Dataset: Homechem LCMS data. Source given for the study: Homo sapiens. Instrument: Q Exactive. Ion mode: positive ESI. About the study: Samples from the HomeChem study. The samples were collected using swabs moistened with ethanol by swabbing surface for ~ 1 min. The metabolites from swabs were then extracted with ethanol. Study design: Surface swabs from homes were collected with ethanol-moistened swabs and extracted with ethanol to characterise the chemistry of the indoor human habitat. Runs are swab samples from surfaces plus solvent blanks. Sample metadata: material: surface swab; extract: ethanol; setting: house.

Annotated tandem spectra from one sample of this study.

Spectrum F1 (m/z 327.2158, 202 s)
291.195/444 [C18H27O3+ loss of 2 H2O]
165.091/347 [C10H13O2+]
163.111/406 [C11H15O+]
149.096/399 [C10H13O+]
145.101/377 [C11H13+]
137.060/570 [C8H9O2+]
133.101/353 [C10H13+]
125.096/999
123.080/648 [C8H11O+]
119.085/518 [C9H11+]
111.080/351 [C7H11O+]
109.065/664 [C7H9O+]
107.085/675 [C8H11+]
99.044/737 [C5H7O2+]
95.085/440 [C7H11+]
95.049/408 [C6H7O+]
93.070/566 [C7H9+]
81.070/448 [C6H9+]
Interpretation: Ion C18H31O5+, likely [M+H]+ of C18H30O5; structure open.

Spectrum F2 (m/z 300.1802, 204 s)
283.154/412 [C15H23O5+ loss of NH3]
265.143/999 [C15H21O4+ loss of H2O + NH3]
247.133/510 [C15H19O3+ loss of 2 H2O + NH3]
229.121/77 [C15H17O2+ loss of H9NO3]
223.133/718 [C13H19O3+ loss of C2H7NO2]
219.138/38
205.122/437 [C13H17O2+ loss of C2H9NO3]
189.090/44 [C12H13O2+]
187.111/65 [C13H15O+]
167.107/79 [C10H15O2+]
165.091/76 [C10H13O2+]
147.080/70 [C10H11O+]
137.096/148 [C9H13O+]
129.055/67 [C6H9O3+]
109.065/48 [C7H9O+]
101.060/232 [C5H9O2+]
99.044/431 [C5H7O2+]
93.070/52 [C7H9+]
Interpretation: Ion C15H26NO5+, likely [M+NH4]+ of C15H22O5; structure open.
Candidates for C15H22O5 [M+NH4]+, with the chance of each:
  2,5,8,11,14-Pentadecanepentone, CC(=O)CCC(=O)CCC(=O)CCC(=O)CCC(C)=O (13%)
  other (87%)

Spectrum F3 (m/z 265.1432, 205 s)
265.143/999 [C15H21O4+ precursor]
247.133/450 [C15H19O3+ loss of H2O]
229.122/98 [C15H17O2+ loss of 2 H2O]
223.133/73 [C13H19O3+ loss of C2H2O]
207.102/87 [C12H15O3+ loss of C3H6O]
205.122/422 [C13H17O2+ loss of C2H4O2]
187.112/160 [C13H15O+ loss of C2H6O3]
167.107/91 [C10H15O2+ loss of C5H6O2]
165.091/111 [C10H13O2+]
161.096/84 [C11H13O+]
147.080/87 [C10H11O+]
145.101/83 [C11H13+]
135.080/91
121.065/96 [C8H9O+]
119.085/76 [C9H11+]
109.065/72 [C7H9O+]
99.044/229 [C5H7O2+]
95.049/85 [C6H7O+]
Interpretation: Composition C15H21O4+; not identified further.

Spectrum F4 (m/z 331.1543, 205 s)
331.152/655 [C19H23O5+ precursor]
287.127/317 [C17H19O4+ loss of C2H4O]
285.112/185 [C17H17O4+ loss of C2H6O]
271.096/250 [C16H15O4+ loss of C3H8O]
255.102/350 [C16H15O3+ loss of C3H8O2]
253.122/191 [C17H17O2+ loss of C2H6O3]
253.086/204 [C16H13O3+ loss of C3H10O2]
227.106/444 [C15H15O2+]
223.075/175
211.075/260 [C14H11O2+]
195.080/298 [C14H11O+]
189.091/400 [C12H13O2+]
163.075/250 [C10H11O2+]
151.075/999 [C9H11O2+]
149.060/206 [C9H9O2+]
137.060/788 [C8H9O2+]
95.049/160 [C6H7O+]
83.086/286 [C6H11+]
Interpretation: Composition C19H23O5+; not identified further.

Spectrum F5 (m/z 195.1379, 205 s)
195.138/638 [C12H19O2+ precursor]
177.127/531 [C12H17O+ loss of H2O]
159.117/528 [C12H15+ loss of 2 H2O]
149.132/288 [C11H17+ loss of CH2O2]
149.096/492 [C10H13O+ loss of C2H6O]
135.117/999 [C10H15+ loss of C2H4O2]
135.080/745
131.085/318 [C10H11+ loss of C2H8O2]
121.101/466 [C9H13+ loss of C3H6O2]
121.065/248 [C8H9O+ loss of C4H10O]
107.085/819 [C8H11+ loss of C4H8O2]
101.060/380 [C5H9O2+ loss of C7H10]
99.044/248 [C5H7O2+ loss of C7H12]
95.085/266 [C7H11+]
93.070/628 [C7H9+]
85.065/327 [C5H9O+]
81.070/676 [C6H9+]
79.054/254 [C6H7+]
Interpretation: Composition C12H19O2+; not identified further.

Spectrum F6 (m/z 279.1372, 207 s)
279.137/999 [C19H19O2+ precursor]
261.148/65
237.091/629 [C16H13O2+ loss of C3H6]
225.091/435 [C15H13O2+ loss of C4H6]
223.075/82 [C15H11O2+ loss of C4H8]
211.075/659 [C14H11O2+ loss of C5H8]
199.075/134 [C13H11O2+ loss of C6H8]
135.080/115
133.065/55 [C9H9O+]
132.057/69 [C9H8O+•]
131.049/110 [C9H7O+]
129.070/62 [C10H9+]
123.044/54 [C7H7O2+]
117.070/100 [C9H9+]
116.062/55
109.065/88 [C7H9O+]
107.049/125 [C7H7O+]
81.070/57 [C6H9+]
Interpretation: Composition C19H19O2+; not identified further.

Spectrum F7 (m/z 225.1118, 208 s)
225.112/51 [C12H17O4+ precursor]
207.138/162
189.127/48
179.143/78
179.070/619 [C10H11O3+ loss of C2H6O]
151.112/38
151.074/39
151.039/999 [C8H7O3+ loss of C4H10O]
149.060/38
139.075/100 [C8H11O2+ loss of C4H6O2]
133.101/34
127.075/50 [C7H11O2+ loss of C5H6O2]
111.080/191 [C7H11O+]
109.065/32
101.060/108 [C5H9O2+]
99.044/41 [C5H7O2+]
97.065/35
83.049/36
Interpretation: Ion C12H17O4+, likely [M+H]+ of C12H16O4; structure open.
Candidates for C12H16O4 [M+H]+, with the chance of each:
  5-(diethoxymethyl)-1,3-benzodioxole, CCOC(OCC)c1ccc2c(c1)OCO2 (19%)
  other (81%)

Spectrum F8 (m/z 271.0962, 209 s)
271.096/957 [C16H15O4+ precursor]
243.101/138 [C15H15O3+ loss of CO]
242.094/103 [C15H14O3+•]
239.070/122 [C15H11O3+ loss of CH4O]
228.078/95
221.059/185 [C15H9O2+ loss of CH6O2]
211.075/854 [C14H11O2+ loss of C2H4O2]
193.063/269
183.080/856 [C13H11O+ loss of C3H4O3]
181.064/205 [C13H9O+ loss of C3H6O3]
165.070/999 [C13H9+]
155.085/266 [C12H11+]
153.070/302 [C12H9+]
137.060/118 [C8H9O2+]
133.101/138
119.049/185 [C8H7O+]
109.101/93
91.054/218 [C7H7+]
Interpretation: Composition C16H15O4+; not identified further. Class: Stilbenes.

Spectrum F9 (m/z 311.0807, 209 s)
311.080/995 [C12H15N4O4S+ precursor]
245.103/237 [C12H13N4O2+ loss of H2O2S]
236.034/37
230.079/45
218.023/157 [C6H8N3O4S+ loss of C6H7N]
173.058/50
156.077/999 [C6H10N3O2+]
156.011/727 [C6H6NO2S+]
155.069/59
154.061/50 [C6H8N3O2+]
127.050/36 [C5H7N2O2+]
110.060/31 [C6H8NO+]
108.044/456 [C6H6NO+]
92.049/242 [C6H6N+]
Interpretation: [M+H]+ of Sulfadimethoxine (C12H14N4O4S); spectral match. COc1cc(NS(=O)(=O)c2ccc(N)cc2)nc(OC)n1 Ambiguous: Sulfadoxine (COc1ncnc(NS(=O)(=O)c2ccc(N)cc2)c1OC) fits too. (Benzene and substituted derivatives)

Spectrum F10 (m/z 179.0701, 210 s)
179.070/132 [C10H11O3+ precursor]
161.096/22
161.060/27
151.039/37
147.044/999 [C9H7O2+ loss of CH4O]
133.101/55
119.085/26
119.049/421 [C8H7O+ loss of C2H4O2]
105.070/30
91.054/60 [C7H7+ loss of C3H4O3]
Interpretation: Composition C10H11O3+; not identified further. Possibly formed in the source.

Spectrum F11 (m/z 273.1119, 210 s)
273.112/353 [C16H17O4+ precursor]
242.093/57
241.085/909 [C15H13O3+ loss of CH4O]
223.075/60 [C15H11O2+ loss of CH6O2]
213.091/926 [C14H13O2+ loss of C2H4O2]
209.059/280 [C14H9O2+ loss of C2H8O2]
198.067/121 [C13H10O2+•]
195.080/183 [C14H11O+ loss of C2H6O3]
181.064/999 [C13H9O+ loss of C3H8O3]
167.085/76 [C13H11+]
153.070/382 [C12H9+]
151.075/346 [C9H11O2+]
149.060/599 [C9H9O2+]
137.060/107 [C8H9O2+]
123.044/61 [C7H7O2+]
121.065/248 [C8H9O+]
95.049/64 [C6H7O+]
91.054/67 [C7H7+]
Interpretation: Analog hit: Rhapontigenin | COc1ccc(C=Cc2cc(O)cc(O)c2)cc1O | [M+H]+ | delta +14.0157 | +CH2. That gives C16H16O4 ([M+H]+). Reads as one more CH2 (methylated form or homolog). The scaffold is a hypothesis.

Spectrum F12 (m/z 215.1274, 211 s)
197.132/103
187.075/195
173.132/90
173.096/63
171.116/50
159.117/82
159.081/80
157.101/218
151.075/704 [C9H11O2+ loss of C2H8O2]
145.101/91
144.057/226
133.065/90 [C9H9O+ loss of C2H10O3]
131.086/61 [C10H11+ loss of CH8O4]
123.080/999 [C8H11O+ loss of C3H8O3]
105.070/248 [C8H9+]
95.085/349 [C7H11+]
81.070/95 [C6H9+]
79.054/74 [C6H7+]
Interpretation: Ion C11H19O4+, likely [M+H]+ of C11H18O4; structure open.

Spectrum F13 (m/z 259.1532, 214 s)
259.152/332 [C13H23O5+ precursor]
203.127/257 [C10H19O4+ loss of C3H4O]
199.147/21
175.096/370 [C8H15O4+ loss of C5H8O]
159.116/20
157.122/73 [C9H17O2+]
157.086/453 [C8H13O3+]
145.101/29
139.075/320 [C8H11O2+]
129.091/95 [C7H13O2+]
121.065/101 [C8H9O+]
111.080/618 [C7H11O+]
97.065/37
95.085/107 [C7H11+]
95.049/33
93.070/130 [C7H9+]
83.086/999 [C6H11+]
79.054/61 [C6H7+]
Interpretation: Ion C13H23O5+, likely [M+H]+ of C13H22O5; structure open.

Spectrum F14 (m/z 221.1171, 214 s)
221.117/999 [C13H17O3+ precursor]
203.106/171
179.107/163 [C11H15O2+ loss of C2H2O]
175.112/192 [C12H15O+ loss of CH2O2]
163.112/71 [C11H15O+ loss of C2H2O2]
161.096/862 [C11H13O+ loss of C2H4O2]
157.101/79 [C12H13+ loss of CH2O2 + H2O]
151.112/79 [C10H15O+ loss of C3H2O2]
147.117/85 [C11H15+ loss of C2H2O3]
137.096/174 [C9H13O+ loss of C4H4O2]
135.080/162
133.101/173 [C10H13+ loss of C3H4O3]
121.064/65 [C8H9O+]
119.085/116 [C9H11+]
107.086/72 [C8H11+]
105.070/119 [C8H9+]
95.049/63 [C6H7O+]
93.070/78 [C7H9+]
Interpretation: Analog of Eremofortin B (CC(C)=C1CC2(C)C(=CC1=O)C1OC1C(O)C2C); mass difference -28.0313, -C2H4. Likely C13H16O3, observed as [M+H]+. The link is tentative.

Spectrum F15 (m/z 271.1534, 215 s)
271.153/336 [C14H23O5+ precursor]
253.143/59 [C14H21O4+ loss of H2O]
215.127/47 [C11H19O4+ loss of C3H4O]
211.075/46
169.122/76 [C10H17O2+]
151.112/532 [C10H15O+]
133.101/999 [C10H13+]
123.117/140 [C9H15+]
109.101/655 [C8H13+]
109.065/56 [C7H9O+]
107.085/318 [C8H11+]
105.070/276 [C8H9+]
93.070/155 [C7H9+]
91.054/295 [C7H7+]
85.065/48 [C5H9O+]
83.049/62 [C5H7O+]
81.070/290 [C6H9+]
79.054/74 [C6H7+]
Interpretation: Composition C14H23O5+; not identified further.

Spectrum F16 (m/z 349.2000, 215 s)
349.199/999 [C20H29O5+ precursor]
331.189/83 [C20H27O4+ loss of H2O]
173.059/148 [C11H9O2+]
165.091/89 [C10H13O2+]
163.111/53 [C11H15O+]
149.096/66 [C10H13O+]
145.101/56 [C11H13+]
135.080/76
123.080/80 [C8H11O+]
121.101/54 [C9H13+]
119.085/57 [C9H11+]
109.065/56 [C7H9O+]
107.085/73 [C8H11+]
107.049/119 [C7H7O+]
99.044/108 [C5H7O2+]
95.085/54 [C7H11+]
93.070/92 [C7H9+]
85.065/56 [C5H9O+]
Interpretation: Best ion formula, uncertain: C20H29O5+. Another ion of the same compound would help confirm this.

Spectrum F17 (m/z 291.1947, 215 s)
291.195/341 [C18H27O3+ precursor]
273.184/314 [C18H25O2+ loss of H2O]
215.143/194 [C15H19O+ loss of C3H8O2]
205.122/148 [C13H17O2+ loss of C5H10O]
163.112/249 [C11H15O+]
147.117/999 [C11H15+]
145.101/256 [C11H13+]
137.096/339 [C9H13O+]
135.080/410
133.101/328 [C10H13+]
123.080/139 [C8H11O+]
119.085/325 [C9H11+]
109.101/305 [C8H13+]
109.065/147 [C7H9O+]
107.085/140 [C8H11+]
105.070/250 [C8H9+]
99.044/498 [C5H7O2+]
93.070/118 [C7H9+]
Interpretation: Ion C18H27O3+, likely [M+H]+ of C18H26O3; structure open.

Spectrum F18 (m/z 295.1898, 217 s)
277.179/296 [C17H25O3+ loss of H2O]
195.101/804 [C11H15O3+]
167.106/999 [C10H15O2+]
153.091/463 [C9H13O2+]
151.112/511 [C10H15O+]
149.096/462 [C10H13O+]
139.112/321 [C9H15O+]
139.075/335 [C8H11O2+]
135.080/270
133.101/275 [C10H13+]
125.096/818
125.060/278 [C7H9O2+]
121.101/230 [C9H13+]
111.080/443 [C7H11O+]
109.065/245 [C7H9O+]
107.085/314 [C8H11+]
93.070/250 [C7H9+]
81.070/252 [C6H9+]
Interpretation: Composition C17H27O4+; not identified further.

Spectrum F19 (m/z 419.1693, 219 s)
330.109/931 [C18H18O6+•]
315.086/971 [C17H15O6+]
181.049/406 [C9H9O4+]
167.107/398 [C10H15O2+]
167.070/999 [C9H11O3+]
165.091/341 [C10H13O2+]
149.096/360 [C10H13O+]
137.096/339 [C9H13O+]
135.081/361
125.096/509
123.080/458 [C8H11O+]
107.085/327 [C8H11+]
107.049/395 [C7H7O+]
105.070/343 [C8H9+]
99.044/327 [C5H7O2+]
95.085/487 [C7H11+]
93.070/653 [C7H9+]
81.070/322 [C6H9+]
Interpretation: [M+H]+ of C22H26O8: syringaresinol, COc1cc(C2OCC3C(c4cc(OC)c(O)c(OC)c4)OCC23)cc(OC)c1O, or an isomer much like it.
Candidates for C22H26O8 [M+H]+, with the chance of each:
  syringaresinol, COc1cc(C2OCC3C(c4cc(OC)c(O)c(OC)c4)OCC23)cc(OC)c1O (49%)
  other (51%)

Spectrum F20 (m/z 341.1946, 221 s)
341.195/999 [C18H29O6+ precursor]
291.101/146
187.075/164 [C12H11O2+]
161.080/159 [C7H13O4+]
143.070/635 [C7H11O3+]
139.075/126 [C8H11O2+]
137.059/287 [C8H9O2+]
125.096/297
125.060/478 [C7H9O2+]
111.080/255 [C7H11O+]
109.065/121 [C7H9O+]
107.085/171 [C8H11+]
97.101/218 [C7H13+]
97.065/238 [C6H9O+]
95.085/149 [C7H11+]
83.086/392 [C6H11+]
81.070/120 [C6H9+]
79.054/164 [C6H7+]
Interpretation: Composition C18H29O6+; not identified further.
